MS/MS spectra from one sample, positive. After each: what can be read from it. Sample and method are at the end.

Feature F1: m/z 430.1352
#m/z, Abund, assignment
395.098, 1.00, C18H19O10+ (loss of H2O + NH3)
349.092, 0.68, C17H17O8+ (loss of CH7NO3)
377.087, 0.68, C18H17O9+ (loss of 2 H2O + NH3)
377.124, 0.58, 
331.118, 0.50, 
367.103, 0.46, C17H19O9+ (loss of CH5NO2)
331.081, 0.45, C17H15O7+ (loss of CH9NO4)
413.102, 0.43, 
395.136, 0.41, 
359.113, 0.39, 
349.130, 0.36, 
303.087, 0.30, C16H15O6+
359.076, 0.28, C18H15O8+ (loss of H9NO3)
313.108, 0.26, 
Call: C18H24NO11+; most likely C18H20O11 as [M+NH4]+. No structure assigned. Confidence 0.95. It comes off at 0.8 min.

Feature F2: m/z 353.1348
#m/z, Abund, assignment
353.136, 1.00, C16H21N2O7+ precursor
335.125, 0.61, C16H19N2O6+ (loss of H2O)
336.109, 0.41, C16H18NO7+ (loss of NH3)
307.130, 0.20, C15H19N2O5+ (loss of CH2O2)
318.101, 0.17, 
317.113, 0.16, C16H17N2O5+ (loss of 2 H2O)
289.118, 0.15, 
290.105, 0.15, 
308.120, 0.15, 
335.162, 0.14, 
335.087, 0.12, 
293.112, 0.12, 
309.141, 0.11, 
291.136, 0.10, 
Call: Ion formula C16H21N2O7+; adduct and structure open. Confidence 0.94. It comes off at 0.8 min.
Candidates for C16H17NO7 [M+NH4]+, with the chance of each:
- CC(=O)N1Cc2c(cc3c(c2O)OCO3)C2=CC(O)C(O)C(O)C21 (6%)
- Salfredin A7, CC(C(=O)O)C1Cc2c(cc3c(c2O)CN(C(C)C(=O)O)C3=O)O1 (6%)
- CCN1C(=O)c2c(cc3c(c2O)OCO3)C2=CC(O)C(O)C(O)C21 (4%)
- none of these (84%)

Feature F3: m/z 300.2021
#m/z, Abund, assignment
89.060, 1.00, C4H9O2+
133.086, 0.61, C6H13O3+
283.176, 0.50, C12H27O7+ (loss of NH3)
177.112, 0.17, 
195.123, 0.04, C8H19O5+
282.095, 0.04, 
283.093, 0.04, 
283.130, 0.04, 
133.065, 0.04, 
85.028, 0.04, 
239.150, 0.04, 
87.044, 0.03, 
159.083, 0.03, 
115.056, 0.03, 
Call: [M+NH4]+ of C12H26O7: Hexaethylene glycol, OCCOCCOCCOCCOCCOCCO. Confidence 0.93. It comes off at 0.8 min.
Candidates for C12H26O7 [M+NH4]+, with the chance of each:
- Hexaethylene glycol, OCCOCCOCCOCCOCCOCCO (93%)
- none of these (7%)

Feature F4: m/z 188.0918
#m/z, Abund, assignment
128.071, 1.00, C6H10NO2+ (loss of C2H4O2)
111.044, 0.53, C6H7O2+ (loss of C2H7NO2)
84.045, 0.40, C4H6NO+
170.081, 0.39, C8H12NO3+ (loss of H2O)
126.055, 0.34, C6H8NO2+ (loss of C2H6O2)
83.049, 0.27, C5H7O+
146.081, 0.23, C6H12NO3+ (loss of C2H2O)
110.060, 0.19, C6H8NO+ (loss of C2H6O3)
85.029, 0.18, C4H5O2+
114.055, 0.16, C5H8NO2+ (loss of C3H6O2)
188.092, 0.15, C8H14NO4+ precursor
156.066, 0.14, C7H10NO3+ (loss of CH4O)
86.060, 0.13, C4H8NO+
82.065, 0.10, C5H8N+
Call: Ion formula C8H14NO4+; adduct and structure open. Likely class: Organooxygen compounds. Confidence 1.00. It comes off at 0.8 min.

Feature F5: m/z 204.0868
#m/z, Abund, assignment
126.055, 1.00, C6H8NO2+ (loss of C2H6O3)
128.951, 0.90, 
138.055, 0.85, C7H8NO2+ (loss of CH6O3)
144.066, 0.50, C6H10NO3+ (loss of C2H4O2)
84.045, 0.45, C4H6NO+
146.962, 0.24, 
168.066, 0.22, C8H10NO3+ (loss of 2 H2O)
98.060, 0.22, C5H8NO+
96.045, 0.21, C5H6NO+
204.085, 0.21, C8H14NO5+ precursor
186.076, 0.20, C8H12NO4+ (loss of H2O)
97.028, 0.17, C5H5O2+
162.076, 0.16, C6H12NO4+ (loss of C2H2O)
169.086, 0.15, 
Call: Ion formula C8H14NO5+; adduct and structure open. May be an in-source fragment. Confidence 1.00. It comes off at 0.8 min.

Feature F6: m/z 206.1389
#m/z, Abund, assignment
174.113, 1.00, C8H16NO3+ (loss of CH4O)
206.139, 0.77, C9H20NO4+ precursor
98.060, 0.51, C5H8NO+
97.029, 0.42, C5H5O2+
112.076, 0.38, C6H10NO+ (loss of C3H10O3)
88.076, 0.35, C4H10NO+
156.066, 0.34, 
114.055, 0.33, 
142.087, 0.28, C7H12NO2+ (loss of C2H8O2)
113.060, 0.26, C6H9O2+ (loss of C3H11NO2)
174.077, 0.22, 
126.055, 0.22, C6H8NO2+ (loss of C3H12O2)
116.071, 0.19, C5H10NO2+ (loss of C4H10O2)
128.071, 0.18, C6H10NO2+ (loss of C3H10O2)
Call: Ion formula C9H20NO4+; adduct and structure open. Confidence 1.00. It comes off at 0.9 min.

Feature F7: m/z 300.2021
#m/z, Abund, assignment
89.060, 1.00, C4H9O2+
133.086, 0.58, C6H13O3+
283.176, 0.49, C12H27O7+ (loss of NH3)
177.112, 0.17, 
283.096, 0.05, 
282.099, 0.04, 
195.123, 0.04, 
239.150, 0.03, 
283.130, 0.03, 
87.044, 0.03, 
107.070, 0.02, 
133.065, 0.02, 
151.097, 0.02, 
236.093, 0.02, 
Call: [M+NH4]+ of C12H26O7: Hexaethylene glycol, OCCOCCOCCOCCOCCOCCO. Likely class: Organooxygen compounds. Confidence 0.94. It comes off at 1.0 min.
Candidates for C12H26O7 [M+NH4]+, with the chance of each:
- Hexaethylene glycol, OCCOCCOCCOCCOCCOCCO (94%)
- none of these (6%)

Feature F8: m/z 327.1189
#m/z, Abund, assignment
327.120, 1.00, C14H19N2O7+ precursor
309.109, 0.60, C14H17N2O6+ (loss of H2O)
310.091, 0.36, 
291.097, 0.25, C14H15N2O5+ (loss of 2 H2O)
309.146, 0.24, 
263.105, 0.23, 
292.083, 0.23, 
310.140, 0.20, 
281.114, 0.19, C13H17N2O5+ (loss of CH2O2)
98.984, 0.18, 
220.096, 0.17, 
264.085, 0.17, 
267.098, 0.14, C12H15N2O5+ (loss of C2H4O2)
249.087, 0.12, C12H13N2O4+ (loss of C2H6O3)
Call: Ion formula C14H19N2O7+; adduct and structure open. Confidence 0.92. It comes off at 1.0 min.

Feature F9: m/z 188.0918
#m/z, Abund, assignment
128.071, 1.00, C6H10NO2+ (loss of C2H4O2)
85.029, 0.79, C4H5O2+
111.044, 0.78, C6H7O2+ (loss of C2H7NO2)
126.055, 0.52, C6H8NO2+ (loss of C2H6O2)
84.045, 0.52, C4H6NO+
83.049, 0.43, C5H7O+
146.081, 0.39, C6H12NO3+ (loss of C2H2O)
170.081, 0.32, C8H12NO3+ (loss of H2O)
129.055, 0.22, C6H9O3+ (loss of C2H5NO)
188.092, 0.22, C8H14NO4+ precursor
86.060, 0.20, C4H8NO+
110.060, 0.20, C6H8NO+ (loss of C2H6O3)
156.066, 0.12, C7H10NO3+ (loss of CH4O)
114.055, 0.12, C5H8NO2+ (loss of C3H6O2)
Call: Ion formula C8H14NO4+; adduct and structure open. May be an in-source fragment. Confidence 1.00. It comes off at 1.0 min.

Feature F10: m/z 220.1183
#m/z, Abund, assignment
128.071, 1.00, C6H10NO2+ (loss of C3H8O3)
85.029, 0.99, C4H5O2+
111.044, 0.94, C6H7O2+
170.081, 0.87, C8H12NO3+ (loss of CH6O2)
188.092, 0.82, C8H14NO4+ (loss of CH4O)
126.055, 0.41, C6H8NO2+ (loss of C3H10O3)
83.049, 0.40, C5H7O+
129.055, 0.38, C6H9O3+ (loss of C3H9NO2)
146.081, 0.35, C6H12NO3+ (loss of C3H6O2)
84.045, 0.28, C4H6NO+
110.060, 0.28, C6H8NO+
86.060, 0.18, C4H8NO+
188.128, 0.16, 
152.071, 0.15, C8H10NO2+ (loss of CH8O3)
Call: C9H18NO5+; most likely C9H17NO5 as [M+H]+. No structure assigned. Confidence 0.98. It comes off at 1.1 min.

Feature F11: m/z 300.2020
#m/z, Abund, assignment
89.060, 1.00, C4H9O2+
133.086, 0.60, C6H13O3+
283.175, 0.55, C12H27O7+ (loss of NH3)
177.113, 0.16, 
195.123, 0.04, C8H19O5+
283.130, 0.04, 
283.091, 0.03, 
282.097, 0.03, 
239.150, 0.03, 
151.097, 0.02, 
87.044, 0.02, 
167.082, 0.02, 
236.091, 0.02, 
133.065, 0.02, 
Call: [M+NH4]+ of C12H26O7: Hexaethylene glycol, OCCOCCOCCOCCOCCOCCO. Likely class: Organooxygen compounds. Confidence 0.94. It comes off at 1.1 min.
Candidates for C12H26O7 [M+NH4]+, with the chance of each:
- Hexaethylene glycol, OCCOCCOCCOCCOCCOCCO (94%)
- none of these (6%)

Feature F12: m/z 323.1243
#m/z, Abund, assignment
323.125, 1.00, C15H19N2O6+ precursor
305.114, 0.26, C15H17N2O5+ (loss of H2O)
305.149, 0.11, 
277.118, 0.09, C14H17N2O4+ (loss of CH2O2)
306.101, 0.07, 
261.124, 0.06, C14H17N2O3+ (loss of CH2O3)
287.103, 0.05, C15H15N2O4+ (loss of 2 H2O)
263.103, 0.05, C13H15N2O4+ (loss of C2H4O2)
291.098, 0.05, C14H15N2O5+ (loss of CH4O)
306.142, 0.05, 
259.109, 0.04, 
279.135, 0.04, C14H19N2O4+ (loss of CO2)
305.077, 0.04, 
260.091, 0.03, C14H14NO4+ (loss of CH5NO2)
Call: Ion formula C15H19N2O6+; adduct and structure open. Confidence 0.99. It comes off at 1.1 min.

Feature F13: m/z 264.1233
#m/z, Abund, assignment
264.124, 1.00, C14H18NO4+ precursor
111.044, 0.15, C6H7O2+
104.071, 0.13, C4H10NO2+
232.118, 0.12, 
85.029, 0.08, C4H5O2+
129.055, 0.08, C6H9O3+
83.049, 0.07, C5H7O+
128.071, 0.07, C6H10NO2+
214.108, 0.05, C10H16NO4+ (loss of C4H2)
246.111, 0.05, 
86.060, 0.04, C4H8NO+
218.118, 0.04, C13H16NO2+ (loss of CH2O2)
146.081, 0.03, C6H12NO3+
110.060, 0.03, C6H8NO+
Call: Ion formula C14H18NO4+; adduct and structure open. Confidence 1.00. It comes off at 1.1 min.

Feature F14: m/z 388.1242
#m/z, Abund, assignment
353.088, 1.00, C16H17O9+ (loss of H2O + NH3)
307.082, 0.64, C15H15O7+ (loss of CH7NO3)
335.077, 0.61, C16H15O8+ (loss of 2 H2O + NH3)
371.096, 0.57, 
353.125, 0.49, 
335.113, 0.48, 
325.093, 0.43, 
317.102, 0.38, 
289.103, 0.36, 
307.118, 0.34, 
289.072, 0.34, C15H13O6+ (loss of CH9NO4)
261.075, 0.32, 
217.087, 0.25, C13H13O3+
279.086, 0.23, C14H15O6+
Call: C16H22NO10+; most likely C16H18O10 as [M+NH4]+. No structure assigned. Confidence 0.93. It comes off at 1.1 min.

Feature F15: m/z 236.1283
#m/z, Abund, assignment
236.128, 1.00, C13H18NO3+ precursor
218.118, 0.06, C13H16NO2+ (loss of H2O)
204.087, 0.04, 
111.044, 0.04, C6H7O2+
218.080, 0.03, 
190.087, 0.03, C11H12NO2+ (loss of C2H6O)
186.077, 0.03, 
192.101, 0.03, C11H14NO2+ (loss of C2H4O)
141.055, 0.03, C7H9O3+ (loss of C6H9N)
168.065, 0.03, C8H10NO3+ (loss of C5H8)
176.106, 0.02, C11H14NO+ (loss of C2H4O2)
128.071, 0.02, C6H10NO2+
126.055, 0.02, C6H8NO2+
190.123, 0.02, C12H16NO+ (loss of CH2O2)
Call: Ion formula C13H18NO3+; adduct and structure open. Confidence 1.00. It comes off at 1.1 min.

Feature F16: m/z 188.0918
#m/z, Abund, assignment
128.071, 1.00, C6H10NO2+ (loss of C2H4O2)
84.045, 0.52, C4H6NO+
126.055, 0.50, C6H8NO2+ (loss of C2H6O2)
146.081, 0.46, C6H12NO3+ (loss of C2H2O)
111.044, 0.36, C6H7O2+ (loss of C2H7NO2)
83.049, 0.27, C5H7O+
170.081, 0.25, C8H12NO3+ (loss of H2O)
156.066, 0.24, C7H10NO3+ (loss of CH4O)
114.055, 0.22, C5H8NO2+ (loss of C3H6O2)
188.093, 0.19, C8H14NO4+ precursor
86.060, 0.16, C4H8NO+
110.060, 0.13, C6H8NO+ (loss of C2H6O3)
96.045, 0.09, C5H6NO+ (loss of C3H8O3)
82.065, 0.08, C5H8N+
Call: Ion formula C8H14NO4+; adduct and structure open. May be an in-source fragment. Confidence 1.00. It comes off at 1.1 min.

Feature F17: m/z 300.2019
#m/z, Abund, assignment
89.060, 1.00, C4H9O2+
133.086, 0.56, C6H13O3+
283.176, 0.47, C12H27O7+ (loss of NH3)
177.113, 0.16, 
283.130, 0.05, 
239.149, 0.04, C10H23O6+ (loss of C2H7NO)
195.124, 0.04, 
283.092, 0.04, 
282.094, 0.04, 
255.134, 0.03, 
282.137, 0.03, 
236.092, 0.02, 
194.081, 0.02, 
264.087, 0.02, 
Call: [M+NH4]+ of C12H26O7: Hexaethylene glycol, OCCOCCOCCOCCOCCOCCO. Confidence 0.93. It comes off at 1.2 min.
Candidates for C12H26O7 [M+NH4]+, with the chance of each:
- Hexaethylene glycol, OCCOCCOCCOCCOCCOCCO (93%)
- none of these (7%)

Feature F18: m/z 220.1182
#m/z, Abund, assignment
170.081, 1.00, C8H12NO3+ (loss of CH6O2)
128.071, 0.84, C6H10NO2+ (loss of C3H8O3)
126.055, 0.62, C6H8NO2+ (loss of C3H10O3)
111.044, 0.51, C6H7O2+
188.092, 0.49, C8H14NO4+ (loss of CH4O)
84.045, 0.38, C4H6NO+
83.049, 0.28, C5H7O+
110.060, 0.26, C6H8NO+
146.081, 0.17, C6H12NO3+ (loss of C3H6O2)
152.071, 0.16, C8H10NO2+ (loss of CH8O3)
188.128, 0.15, 
126.091, 0.14, C7H12NO+ (loss of C2H6O4)
86.060, 0.11, C4H8NO+
99.044, 0.10, C5H7O2+
Call: C9H18NO5+; most likely C9H17NO5 as [M+H]+. No structure assigned. Confidence 0.99. It comes off at 1.2 min.

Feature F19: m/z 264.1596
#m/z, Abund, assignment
264.160, 1.00, C15H22NO3+ precursor
104.071, 0.12, C4H10NO2+
111.044, 0.11, C6H7O2+
232.118, 0.09, 
85.029, 0.07, C4H5O2+
83.049, 0.07, C5H7O+
128.071, 0.05, C6H10NO2+
129.055, 0.05, C6H9O3+
246.112, 0.04, 
214.107, 0.04, 
86.060, 0.03, C4H8NO+
146.081, 0.02, C6H12NO3+
110.060, 0.02, C6H8NO+
84.045, 0.02, C4H6NO+
Call: Ion formula C15H22NO3+; adduct and structure open. Confidence 1.00. It comes off at 1.2 min.

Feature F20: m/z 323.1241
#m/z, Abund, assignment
323.125, 1.00, C15H19N2O6+ precursor
305.114, 0.26, C15H17N2O5+ (loss of H2O)
277.118, 0.08, C14H17N2O4+ (loss of CH2O2)
305.151, 0.08, 
306.098, 0.06, C15H16NO6+ (loss of NH3)
291.098, 0.05, C14H15N2O5+ (loss of CH4O)
261.123, 0.05, C14H17N2O3+ (loss of CH2O3)
279.135, 0.05, C14H19N2O4+ (loss of CO2)
306.146, 0.05, 
287.102, 0.05, 
263.104, 0.04, C13H15N2O4+ (loss of C2H4O2)
111.044, 0.04, C6H7O2+
305.077, 0.03, 
278.107, 0.03, 
Call: Ion formula C15H19N2O6+; adduct and structure open. Confidence 0.99. It comes off at 1.2 min.

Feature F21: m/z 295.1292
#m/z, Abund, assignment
295.131, 1.00, C14H19N2O5+ precursor
277.119, 0.21, C14H17N2O4+ (loss of H2O)
218.102, 0.13, C9H16NO5+ (loss of C5H3N)
277.082, 0.09, 
126.055, 0.08, C6H8NO2+
249.124, 0.07, C13H17N2O3+ (loss of CH2O2)
278.106, 0.05, 
138.055, 0.05, C7H8NO2+
200.092, 0.05, C9H14NO4+ (loss of C5H5NO)
231.113, 0.04, C13H15N2O2+ (loss of CH2O2 + H2O)
235.109, 0.04, C12H15N2O3+ (loss of C2H4O2)
259.109, 0.04, 
140.071, 0.04, C7H10NO2+
233.129, 0.04, C13H17N2O2+ (loss of CH2O3)
Call: Ion formula C14H19N2O5+; adduct and structure open. Confidence 1.00. It comes off at 1.2 min.

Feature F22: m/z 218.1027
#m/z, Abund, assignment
126.055, 1.00, C6H8NO2+ (loss of C3H8O3)
138.055, 0.75, C7H8NO2+ (loss of C2H8O3)
84.045, 0.41, C4H6NO+
168.066, 0.39, C8H10NO3+ (loss of CH6O2)
98.060, 0.36, C5H8NO+
158.082, 0.35, C7H12NO3+ (loss of C2H4O2)
140.071, 0.32, C7H10NO2+ (loss of C2H6O3)
200.093, 0.27, C9H14NO4+ (loss of H2O)
111.044, 0.24, C6H7O2+
83.049, 0.24, C5H7O+
182.081, 0.17, C9H12NO3+ (loss of 2 H2O)
186.076, 0.17, C8H12NO4+ (loss of CH4O)
144.066, 0.17, C6H10NO3+ (loss of C3H6O2)
205.028, 0.16, 
Call: Ion formula C9H16NO5+; adduct and structure open. Confidence 1.00. It comes off at 1.2 min.

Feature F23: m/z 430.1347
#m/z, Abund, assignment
395.097, 1.00, C18H19O10+ (loss of H2O + NH3)
377.085, 0.84, 
349.093, 0.59, C17H17O8+ (loss of CH7NO3)
331.082, 0.49, C17H15O7+ (loss of CH9NO4)
367.100, 0.39, 
359.114, 0.34, 
413.106, 0.32, 
377.129, 0.30, 
331.119, 0.25, 
303.087, 0.23, C16H15O6+
321.099, 0.23, 
285.077, 0.22, C16H13O5+
349.131, 0.21, 
257.081, 0.21, C15H13O4+
Call: C18H24NO11+; most likely C18H20O11 as [M+NH4]+. No structure assigned. Confidence 0.92. It comes off at 1.2 min.

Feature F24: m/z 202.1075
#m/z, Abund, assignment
99.044, 1.00, C5H7O2+
202.107, 0.67, C9H16NO4+ precursor
125.060, 0.60, C7H9O2+ (loss of C2H7NO2)
142.086, 0.52, C7H12NO2+ (loss of C2H4O2)
83.049, 0.48, C5H7O+
86.060, 0.42, C4H8NO+
111.044, 0.40, C6H7O2+ (loss of C3H9NO2)
110.060, 0.39, C6H8NO+ (loss of C3H8O3)
128.071, 0.38, C6H10NO2+ (loss of C3H6O2)
170.081, 0.29, C8H12NO3+ (loss of CH4O)
97.065, 0.28, C6H9O+
184.097, 0.28, C9H14NO3+ (loss of H2O)
100.076, 0.26, C5H10NO+
124.076, 0.25, C7H10NO+ (loss of C2H6O3)
Call: Ion formula C9H16NO4+; adduct and structure open. Confidence 1.00. It comes off at 1.2 min.

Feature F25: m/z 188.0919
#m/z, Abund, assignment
128.071, 1.00, C6H10NO2+ (loss of C2H4O2)
146.081, 0.50, C6H12NO3+ (loss of C2H2O)
126.055, 0.31, C6H8NO2+ (loss of C2H6O2)
84.045, 0.29, C4H6NO+
114.055, 0.26, C5H8NO2+ (loss of C3H6O2)
111.044, 0.24, C6H7O2+ (loss of C2H7NO2)
156.066, 0.24, C7H10NO3+ (loss of CH4O)
170.081, 0.19, C8H12NO3+ (loss of H2O)
86.060, 0.17, C4H8NO+
188.092, 0.16, C8H14NO4+ precursor
110.060, 0.10, C6H8NO+ (loss of C2H6O3)
96.045, 0.10, C5H6NO+ (loss of C3H8O3)
83.049, 0.10, C5H7O+
85.029, 0.05, C4H5O2+
Call: Ion formula C8H14NO4+; adduct and structure open. Likely class: Organooxygen compounds. May be an in-source fragment. Confidence 1.00. It comes off at 1.2 min.

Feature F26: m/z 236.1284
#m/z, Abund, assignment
236.128, 1.00, C13H18NO3+ precursor
218.118, 0.05, C13H16NO2+ (loss of H2O)
218.082, 0.03, 
141.055, 0.03, C7H9O3+ (loss of C6H9N)
168.066, 0.03, C8H10NO3+ (loss of C5H8)
190.086, 0.02, C11H12NO2+ (loss of C2H6O)
192.102, 0.02, C11H14NO2+ (loss of C2H4O)
126.055, 0.02, C6H8NO2+
186.075, 0.02, 
204.086, 0.02, 
111.044, 0.02, C6H7O2+
176.107, 0.02, C11H14NO+ (loss of C2H4O2)
190.122, 0.02, C12H16NO+ (loss of CH2O2)
162.091, 0.02, C10H12NO+ (loss of C3H6O2)
Call: Ion formula C13H18NO3+; adduct and structure open. Confidence 1.00. It comes off at 1.3 min.

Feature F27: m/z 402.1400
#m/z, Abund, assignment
367.104, 1.00, C17H19O9+ (loss of H2O + NH3)
349.093, 0.63, C17H17O8+ (loss of 2 H2O + NH3)
321.098, 0.54, C16H17O7+ (loss of CH7NO3)
385.115, 0.47, 
303.087, 0.37, C16H15O6+ (loss of CH9NO4)
331.081, 0.28, C17H15O7+ (loss of H9NO3)
367.058, 0.28, 
339.109, 0.28, C16H19O8+ (loss of CH5NO2)
349.129, 0.24, 
275.092, 0.22, C15H15O5+
257.081, 0.19, C15H13O4+
402.135, 0.18, 
285.076, 0.17, C16H13O5+
321.060, 0.17, C15H13O8+ (loss of C2H11NO2)
Call: C17H24NO10+; most likely C17H20O10 as [M+NH4]+. No structure assigned. Confidence 0.95. It comes off at 1.3 min.

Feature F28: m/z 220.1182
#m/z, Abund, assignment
170.081, 1.00, C8H12NO3+ (loss of CH6O2)
128.071, 0.94, C6H10NO2+ (loss of C3H8O3)
188.092, 0.45, C8H14NO4+ (loss of CH4O)
111.044, 0.43, C6H7O2+
126.055, 0.27, C6H8NO2+ (loss of C3H10O3)
110.060, 0.20, C6H8NO+
84.045, 0.17, C4H6NO+
146.081, 0.16, C6H12NO3+ (loss of C3H6O2)
83.049, 0.16, C5H7O+
132.102, 0.15, C6H14NO2+ (loss of C3H4O3)
99.044, 0.13, C5H7O2+
88.076, 0.12, C4H10NO+
152.071, 0.10, C8H10NO2+ (loss of CH8O3)
188.128, 0.08, 
Call: C9H18NO5+; most likely C9H17NO5 as [M+H]+. No structure assigned. Likely class: Organooxygen compounds. Confidence 0.98. It comes off at 1.3 min.

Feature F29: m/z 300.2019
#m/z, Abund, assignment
89.060, 1.00, C4H9O2+
133.086, 0.59, C6H13O3+
283.176, 0.47, C12H27O7+ (loss of NH3)
177.113, 0.17, 
283.130, 0.05, 
255.133, 0.05, 
282.096, 0.04, 
239.150, 0.04, 
151.097, 0.04, 
283.091, 0.04, 
195.123, 0.03, 
282.138, 0.03, 
87.044, 0.03, 
194.082, 0.03, 
Call: [M+NH4]+ of C12H26O7: Hexaethylene glycol, OCCOCCOCCOCCOCCOCCO. Likely class: Organooxygen compounds. Confidence 0.93. It comes off at 1.3 min.
Candidates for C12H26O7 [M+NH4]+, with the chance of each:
- Hexaethylene glycol, OCCOCCOCCOCCOCCOCCO (93%)
- none of these (7%)

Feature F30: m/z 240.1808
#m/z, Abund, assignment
195.123, 1.00, C8H19O5+ (loss of C2H7N)
89.061, 0.50, 
133.086, 0.33, 
99.044, 0.13, C5H7O2+
159.066, 0.09, 
173.081, 0.07, 
87.045, 0.07, 
127.039, 0.06, 
223.108, 0.06, 
141.055, 0.06, 
177.113, 0.06, C8H17O4+ (loss of C2H9NO)
222.147, 0.06, 
181.098, 0.06, 
222.075, 0.05, 
Call: C10H26NO5+; most likely C10H22O5 as [M+NH4]+. No structure assigned. Confidence 0.90. It comes off at 1.3 min.
Candidates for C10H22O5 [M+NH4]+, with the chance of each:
- 3,6,9,12-Tetraoxatetradecan-1-ol, CCOCCOCCOCCOCCO (43%)
- none of these (57%)

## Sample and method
Source given for the study: Ocean Environmental Samples
MS platform: Q Exactive
Method: Q Exactive
Title: 220420 EcoHABMBARI0421 EnvMetabOrbi
